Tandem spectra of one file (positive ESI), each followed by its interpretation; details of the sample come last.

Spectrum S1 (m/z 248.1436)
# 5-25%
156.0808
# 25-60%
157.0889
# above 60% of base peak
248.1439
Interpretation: C18H18N+; most likely C18H17N as [M+H]+. No structure assigned. Elutes at 6.7 min.
Peaks: m/z 248.1439 C18H18N+ precursor; m/z 157.0889 C11H11N+•; m/z 156.0808 C11H10N+

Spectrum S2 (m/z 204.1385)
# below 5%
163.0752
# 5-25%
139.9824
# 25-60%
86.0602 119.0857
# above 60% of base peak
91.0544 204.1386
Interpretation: Ion formula C13H18NO+; adduct and structure open. Elutes at 6.7 min.
Chance of each structure for C13H19NO2 [M+H-H2O]+: 4-(1-phenylpropan-2-ylamino)butanoic acid, CC(Cc1ccccc1)NCCCC(=O)O (in silico): 0.11; something else: 0.89
Peaks: m/z 204.1386 C13H18NO+ precursor; m/z 119.0857 C9H11+; m/z 91.0544 C7H7+; m/z 86.0602 C4H8NO+

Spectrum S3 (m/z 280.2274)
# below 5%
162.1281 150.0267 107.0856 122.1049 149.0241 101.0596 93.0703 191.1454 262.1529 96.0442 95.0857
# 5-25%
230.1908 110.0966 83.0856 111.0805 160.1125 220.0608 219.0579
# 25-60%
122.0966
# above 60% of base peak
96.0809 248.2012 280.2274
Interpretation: Ion formula C17H30NO2+; adduct and structure open. Elutes at 6.8 min.
Peaks: m/z 280.2274 C17H30NO2+ precursor; m/z 248.2012 C16H26NO+; m/z 230.1908 C16H24N+; m/z 162.1281 C11H16N+; m/z 122.0966 C8H12N+; m/z 111.0805 C7H11O+; m/z 110.0966 C7H12N+; m/z 107.0856 C8H11+; m/z 101.0596 C5H9O2+; m/z 96.0809 C6H10N+; m/z 93.0703 C7H9+; m/z 83.0856 C6H11+

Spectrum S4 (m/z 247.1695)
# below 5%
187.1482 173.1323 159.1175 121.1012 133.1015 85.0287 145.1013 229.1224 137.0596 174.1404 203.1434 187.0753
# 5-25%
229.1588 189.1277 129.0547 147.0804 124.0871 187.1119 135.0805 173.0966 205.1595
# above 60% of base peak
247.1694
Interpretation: Ion formula C16H23O2+; adduct and structure open. Elutes at 7.0 min.
Chance of each structure for C16H22O2 [M+H]+: CC(=O)C=C(C)C=CC1C(C)=CC(=O)CC1(C)C: 0.06; 10-butyl-2-methyltricyclo[6.3.0.01,5]undec-10-ene-3,7-dione, CCCCC1=CC23C(CC(=O)C2C)CC(=O)C3C1: 0.05; something else: 0.89
Peaks: m/z 247.1694 C16H23O2+ precursor; m/z 229.1588 C16H21O+; m/z 205.1595 C14H21O+; m/z 203.1434 C14H19O+; m/z 189.1277 C13H17O+; m/z 187.1482 C14H19+; m/z 187.1119 C13H15O+; m/z 174.1404 C13H18+•; m/z 173.1323 C13H17+; m/z 173.0966 C12H13O+; m/z 159.1175 C12H15+; m/z 147.0804 C10H11O+; m/z 145.1013 C11H13+; m/z 137.0596 C8H9O2+; m/z 135.0805 C9H11O+; m/z 133.1015 C10H13+; m/z 121.1012 C9H13+; m/z 85.0287 C4H5O2+

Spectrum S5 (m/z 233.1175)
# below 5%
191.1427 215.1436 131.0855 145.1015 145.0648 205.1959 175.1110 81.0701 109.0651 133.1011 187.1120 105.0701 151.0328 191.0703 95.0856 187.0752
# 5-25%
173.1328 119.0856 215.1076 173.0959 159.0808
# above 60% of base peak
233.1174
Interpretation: Ion formula C14H17O3+; adduct and structure open. Elutes at 7.1 min.
Peaks: m/z 233.1174 C14H17O3+ precursor; m/z 215.1076 C14H15O2+; m/z 191.0703 C11H11O3+; m/z 187.1120 C13H15O+; m/z 187.0752 C12H11O2+; m/z 175.1110 C12H15O+; m/z 173.0959 C12H13O+; m/z 159.0808 C11H11O+; m/z 145.1015 C11H13+; m/z 145.0648 C10H9O+; m/z 133.1011 C10H13+; m/z 131.0855 C10H11+; m/z 119.0856 C9H11+; m/z 109.0651 C7H9O+; m/z 105.0701 C8H9+; m/z 95.0856 C7H11+; m/z 81.0701 C6H9+

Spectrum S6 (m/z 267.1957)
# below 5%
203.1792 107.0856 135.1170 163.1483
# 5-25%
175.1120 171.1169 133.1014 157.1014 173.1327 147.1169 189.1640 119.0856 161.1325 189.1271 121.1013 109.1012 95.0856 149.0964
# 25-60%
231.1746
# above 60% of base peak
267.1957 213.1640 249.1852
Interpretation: C16H27O3+; most likely C16H26O3 as [M+H]+. No structure assigned. Elutes at 7.3 min.
Peaks: m/z 267.1957 C16H27O3+ precursor; m/z 249.1852 C16H25O2+; m/z 231.1746 C16H23O+; m/z 213.1640 C16H21+; m/z 203.1792 C15H23+; m/z 189.1640 C14H21+; m/z 189.1271 C13H17O+; m/z 173.1327 C13H17+; m/z 171.1169 C13H15+; m/z 163.1483 C12H19+; m/z 161.1325 C12H17+; m/z 149.0964 C10H13O+; m/z 147.1169 C11H15+; m/z 135.1170 C10H15+; m/z 133.1014 C10H13+; m/z 121.1013 C9H13+; m/z 119.0856 C9H11+; m/z 109.1012 C8H13+; m/z 107.0856 C8H11+; m/z 95.0856 C7H11+

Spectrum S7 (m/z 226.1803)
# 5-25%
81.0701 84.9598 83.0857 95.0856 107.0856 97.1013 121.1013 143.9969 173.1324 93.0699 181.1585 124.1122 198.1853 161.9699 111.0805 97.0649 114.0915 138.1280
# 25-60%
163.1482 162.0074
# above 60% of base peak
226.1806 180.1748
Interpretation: Ion formula C13H24NO2+; adduct and structure open. Elutes at 7.4 min.
Chance of each structure: 13-amino-13-oxotridecanoic acid, NC(=O)CCCCCCCCCCCC(=O)O as [M+H-H2O]+ (in silico): 0.07; 12-cyanododecanoic acid, N#CCCCCCCCCCCCC(=O)O as [M+H]+: 0.04; something else: 0.89
Peaks: m/z 226.1806 C13H24NO2+ precursor; m/z 198.1853 C12H24NO+; m/z 181.1585 C12H21O+; m/z 180.1748 C12H22N+; m/z 173.1324 C13H17+; m/z 163.1482 C12H19+; m/z 138.1280 C9H16N+; m/z 124.1122 C8H14N+; m/z 121.1013 C9H13+; m/z 114.0915 C6H12NO+; m/z 111.0805 C7H11O+; m/z 107.0856 C8H11+; m/z 97.1013 C7H13+; m/z 97.0649 C6H9O+; m/z 95.0856 C7H11+; m/z 93.0699 C7H9+; m/z 83.0857 C6H11+; m/z 81.0701 C6H9+

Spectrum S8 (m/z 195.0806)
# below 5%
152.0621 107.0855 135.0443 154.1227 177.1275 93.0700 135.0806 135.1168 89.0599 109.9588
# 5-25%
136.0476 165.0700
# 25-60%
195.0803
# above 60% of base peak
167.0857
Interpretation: Ion formula C14H11O+; adduct and structure open. Elutes at 7.7 min.
Peaks: m/z 195.0803 C14H11O+ precursor; m/z 167.0857 C13H11+; m/z 165.0700 C13H9+

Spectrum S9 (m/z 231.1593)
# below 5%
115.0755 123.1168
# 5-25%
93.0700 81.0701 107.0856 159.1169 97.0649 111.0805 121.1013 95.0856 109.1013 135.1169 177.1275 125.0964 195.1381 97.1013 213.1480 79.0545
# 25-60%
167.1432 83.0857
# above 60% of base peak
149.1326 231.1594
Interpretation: Level 2: Dodecanedioic acid | C12H22O4 | [M+H]+ | O=C(O)CCCCCCCCCCC(=O)O In shorthand, FA 12:1;O2. The spectrum does not place double bonds or branches. Class: Lipids and lipid-like molecules / Fatty Acyls. Elutes at 7.9 min.
Peaks: m/z 231.1594 C12H23O4+ precursor; m/z 213.1480 C12H21O3+; m/z 195.1381 C12H19O2+; m/z 177.1275 C12H17O+; m/z 167.1432 C11H19O+; m/z 159.1169 C12H15+; m/z 149.1326 C11H17+; m/z 135.1169 C10H15+; m/z 125.0964 C8H13O+; m/z 123.1168 C9H15+; m/z 121.1013 C9H13+; m/z 115.0755 C6H11O2+; m/z 111.0805 C7H11O+; m/z 109.1013 C8H13+; m/z 107.0856 C8H11+; m/z 97.1013 C7H13+; m/z 97.0649 C6H9O+; m/z 95.0856 C7H11+; m/z 93.0700 C7H9+; m/z 83.0857 C6H11+; m/z 81.0701 C6H9+; m/z 79.0545 C6H7+

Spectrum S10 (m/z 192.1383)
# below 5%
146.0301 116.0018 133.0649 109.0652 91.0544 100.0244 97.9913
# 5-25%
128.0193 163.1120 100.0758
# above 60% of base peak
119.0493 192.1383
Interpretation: Ion formula C12H18NO+; adduct and structure open. Class: Benzene and substituted derivatives. Elutes at 7.9 min.
Peaks: m/z 192.1383 C12H18NO+ precursor; m/z 163.1120 C11H15O+; m/z 119.0493 C8H7O+; m/z 100.0758 C5H10NO+

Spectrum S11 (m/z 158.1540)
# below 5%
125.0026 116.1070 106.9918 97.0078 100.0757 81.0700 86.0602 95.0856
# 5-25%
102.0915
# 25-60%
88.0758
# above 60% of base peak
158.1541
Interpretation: C9H20NO+; most likely C9H19NO as [M+H]+. No structure assigned. Elutes at 8.0 min.
Chance of each structure for C9H19NO [M+H]+: Nonanamide, CCCCCCCCC(N)=O: 0.30; something else: 0.70
Peaks: m/z 158.1541 C9H20NO+ precursor; m/z 116.1070 C6H14NO+; m/z 102.0915 C5H12NO+; m/z 100.0757 C5H10NO+; m/z 88.0758 C4H10NO+; m/z 81.0700 C6H9+

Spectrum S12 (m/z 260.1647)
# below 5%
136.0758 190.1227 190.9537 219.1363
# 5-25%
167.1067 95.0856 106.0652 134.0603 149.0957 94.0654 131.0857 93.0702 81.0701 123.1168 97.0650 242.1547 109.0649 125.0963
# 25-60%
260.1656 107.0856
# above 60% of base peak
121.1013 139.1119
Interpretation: Ion formula C16H22NO2+; adduct and structure open. Elutes at 8.1 min.
Peaks: m/z 260.1656 C16H22NO2+ precursor; m/z 242.1547 C16H20NO+; m/z 167.1067 C10H15O2+; m/z 149.0957 C10H13O+; m/z 139.1119 C9H15O+; m/z 136.0758 C8H10NO+; m/z 134.0603 C8H8NO+; m/z 131.0857 C10H11+; m/z 125.0963 C8H13O+; m/z 123.1168 C9H15+; m/z 121.1013 C9H13+; m/z 109.0649 C7H9O+; m/z 107.0856 C8H11+; m/z 106.0652 C7H8N+; m/z 97.0650 C6H9O+; m/z 95.0856 C7H11+; m/z 94.0654 C6H8N+; m/z 93.0702 C7H9+; m/z 81.0701 C6H9+

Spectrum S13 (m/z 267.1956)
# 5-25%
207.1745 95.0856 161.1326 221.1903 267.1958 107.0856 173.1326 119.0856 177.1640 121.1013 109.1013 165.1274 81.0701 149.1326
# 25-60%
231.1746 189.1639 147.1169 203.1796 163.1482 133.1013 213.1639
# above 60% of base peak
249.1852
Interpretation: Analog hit: 12,15-dihydroxy-7-methyl-8-oxabicyclo[11.3.0]hexadeca-2,10-dien-9-one | CC1CCCC=CC2CC(O)CC2C(O)C=CC(=O)O1 | [M+H-H2O]+ | delta +4.0313 | +H4. Ion formula C16H27O3+. Most simply four more hydrogens, position undetermined. Treat the relationship as a lead only. Elutes at 8.1 min.
Peaks: m/z 267.1958 C16H27O3+ precursor; m/z 249.1852 C16H25O2+; m/z 231.1746 C16H23O+; m/z 221.1903 C15H25O+; m/z 213.1639 C16H21+; m/z 207.1745 C14H23O+; m/z 203.1796 C15H23+; m/z 189.1639 C14H21+; m/z 177.1640 C13H21+; m/z 173.1326 C13H17+; m/z 163.1482 C12H19+; m/z 161.1326 C12H17+; m/z 149.1326 C11H17+; m/z 147.1169 C11H15+; m/z 133.1013 C10H13+; m/z 121.1013 C9H13+; m/z 119.0856 C9H11+; m/z 109.1013 C8H13+; m/z 107.0856 C8H11+; m/z 95.0856 C7H11+; m/z 81.0701 C6H9+

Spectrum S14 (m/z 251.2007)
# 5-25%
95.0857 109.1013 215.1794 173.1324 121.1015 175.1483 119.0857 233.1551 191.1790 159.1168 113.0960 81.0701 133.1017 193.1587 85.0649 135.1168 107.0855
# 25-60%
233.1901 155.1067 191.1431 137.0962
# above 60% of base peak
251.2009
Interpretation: Ion formula C16H27O2+; adduct and structure open. Elutes at 8.6 min.
Peaks: m/z 251.2009 C16H27O2+ precursor; m/z 233.1901 C16H25O+; m/z 215.1794 C16H23+; m/z 193.1587 C13H21O+; m/z 191.1790 C14H23+; m/z 191.1431 C13H19O+; m/z 175.1483 C13H19+; m/z 173.1324 C13H17+; m/z 155.1067 C9H15O2+; m/z 137.0962 C9H13O+; m/z 135.1168 C10H15+; m/z 133.1017 C10H13+; m/z 121.1015 C9H13+; m/z 119.0857 C9H11+; m/z 113.0960 C7H13O+; m/z 109.1013 C8H13+; m/z 107.0855 C8H11+; m/z 95.0857 C7H11+; m/z 85.0649 C5H9O+; m/z 81.0701 C6H9+

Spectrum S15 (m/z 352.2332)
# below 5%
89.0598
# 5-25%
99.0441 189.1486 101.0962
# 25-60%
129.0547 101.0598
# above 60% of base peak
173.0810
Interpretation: C16H34NO7+; most likely C16H30O7 as [M+NH4]+. No structure assigned. Elutes at 8.7 min.
Chance of each structure for C16H30O7 [M+NH4]+: CCCCOCCOCCOCCOC(=O)CCCC(=O)OC (in silico): 0.18; something else: 0.82
Peaks: m/z 189.1486 C10H21O3+; m/z 173.0810 C8H13O4+; m/z 129.0547 C6H9O3+; m/z 101.0962 C6H13O+; m/z 101.0598 C5H9O2+; m/z 99.0441 C5H7O2+

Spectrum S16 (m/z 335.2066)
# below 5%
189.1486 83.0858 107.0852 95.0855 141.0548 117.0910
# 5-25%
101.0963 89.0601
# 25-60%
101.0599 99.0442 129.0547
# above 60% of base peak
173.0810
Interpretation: C16H31O7+; most likely C16H30O7 as [M+H]+. No structure assigned. Elutes at 8.7 min.
Chance of each structure for C16H30O7 [M+H]+: CCCCOCCOCCOCCOC(=O)CCCC(=O)OC (in silico): 0.15; something else: 0.85
Peaks: m/z 189.1486 C10H21O3+; m/z 173.0810 C8H13O4+; m/z 129.0547 C6H9O3+; m/z 101.0963 C6H13O+; m/z 101.0599 C5H9O2+; m/z 99.0442 C5H7O2+; m/z 89.0601 C4H9O2+

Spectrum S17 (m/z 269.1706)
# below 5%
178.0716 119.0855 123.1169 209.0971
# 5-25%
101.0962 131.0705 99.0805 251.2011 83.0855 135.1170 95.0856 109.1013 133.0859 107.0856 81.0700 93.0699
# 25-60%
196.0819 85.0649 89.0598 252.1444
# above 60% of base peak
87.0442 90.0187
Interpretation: C10H25N2O6+; most likely C10H21NO6 as [M+NH4]+. No structure assigned. Elutes at 8.9 min.
Peaks: m/z 252.1444 C10H22NO6+; m/z 196.0819 C6H14NO6+; m/z 133.0859 C6H13O3+; m/z 131.0705 C6H11O3+; m/z 123.1169 C9H15+; m/z 119.0855 C9H11+; m/z 109.1013 C8H13+; m/z 107.0856 C8H11+; m/z 101.0962 C6H13O+; m/z 99.0805 C6H11O+; m/z 95.0856 C7H11+; m/z 93.0699 C7H9+; m/z 90.0187 C2H4NO3+; m/z 89.0598 C4H9O2+; m/z 87.0442 C4H7O2+; m/z 85.0649 C5H9O+; m/z 83.0855 C6H11+; m/z 81.0700 C6H9+

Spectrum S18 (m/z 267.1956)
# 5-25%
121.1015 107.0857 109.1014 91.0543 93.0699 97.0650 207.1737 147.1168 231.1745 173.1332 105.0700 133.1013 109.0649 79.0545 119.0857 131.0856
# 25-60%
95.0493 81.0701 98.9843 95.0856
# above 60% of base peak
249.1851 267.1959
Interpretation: Ion formula C16H27O3+; adduct and structure open. Elutes at 9.1 min.
Peaks: m/z 267.1959 C16H27O3+ precursor; m/z 249.1851 C16H25O2+; m/z 231.1745 C16H23O+; m/z 207.1737 C14H23O+; m/z 173.1332 C13H17+; m/z 147.1168 C11H15+; m/z 133.1013 C10H13+; m/z 131.0856 C10H11+; m/z 121.1015 C9H13+; m/z 119.0857 C9H11+; m/z 109.1014 C8H13+; m/z 109.0649 C7H9O+; m/z 107.0857 C8H11+; m/z 105.0700 C8H9+; m/z 97.0650 C6H9O+; m/z 95.0856 C7H11+; m/z 95.0493 C6H7O+; m/z 93.0699 C7H9+; m/z 91.0543 C7H7+; m/z 81.0701 C6H9+; m/z 79.0545 C6H7+

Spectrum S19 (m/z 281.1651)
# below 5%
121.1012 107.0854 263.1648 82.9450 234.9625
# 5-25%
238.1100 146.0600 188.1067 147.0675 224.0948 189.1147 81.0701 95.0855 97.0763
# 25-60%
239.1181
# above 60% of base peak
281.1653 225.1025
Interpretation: Best ion formula, uncertain: C18H21N2O+. Elutes at 9.2 min.
Peaks: m/z 281.1653 C18H21N2O+ precursor; m/z 239.1181 C15H15N2O+; m/z 238.1100 C15H14N2O+•; m/z 225.1025 C14H13N2O+; m/z 224.0948 C14H12N2O+•; m/z 189.1147 C12H15NO+•; m/z 188.1067 C12H14NO+; m/z 147.0675 C9H9NO+•; m/z 146.0600 C9H8NO+; m/z 121.1012 C9H13+; m/z 107.0854 C8H11+; m/z 97.0763 C5H9N2+; m/z 95.0855 C7H11+; m/z 81.0701 C6H9+

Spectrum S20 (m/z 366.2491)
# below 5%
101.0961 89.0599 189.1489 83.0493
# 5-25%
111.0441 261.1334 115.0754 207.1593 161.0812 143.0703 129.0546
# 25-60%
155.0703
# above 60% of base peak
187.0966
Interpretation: C17H36NO7+; most likely C17H32O7 as [M+NH4]+. No structure assigned. Elutes at 9.2 min.
Chance of each structure for C17H32O7 [M+NH4]+: CCCCOCCOCCOCCOC(=O)CCCCC(=O)OC (in silico): 0.15; something else: 0.85
Peaks: m/z 207.1593 C10H23O4+; m/z 187.0966 C9H15O4+; m/z 161.0812 C7H13O4+; m/z 155.0703 C8H11O3+; m/z 143.0703 C7H11O3+; m/z 129.0546 C6H9O3+; m/z 115.0754 C6H11O2+; m/z 111.0441 C6H7O2+; m/z 101.0961 C6H13O+

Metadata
Source given for the study: environmental samples
Instrument: Q Exactive
This injection: material: aerosol filter extract
Data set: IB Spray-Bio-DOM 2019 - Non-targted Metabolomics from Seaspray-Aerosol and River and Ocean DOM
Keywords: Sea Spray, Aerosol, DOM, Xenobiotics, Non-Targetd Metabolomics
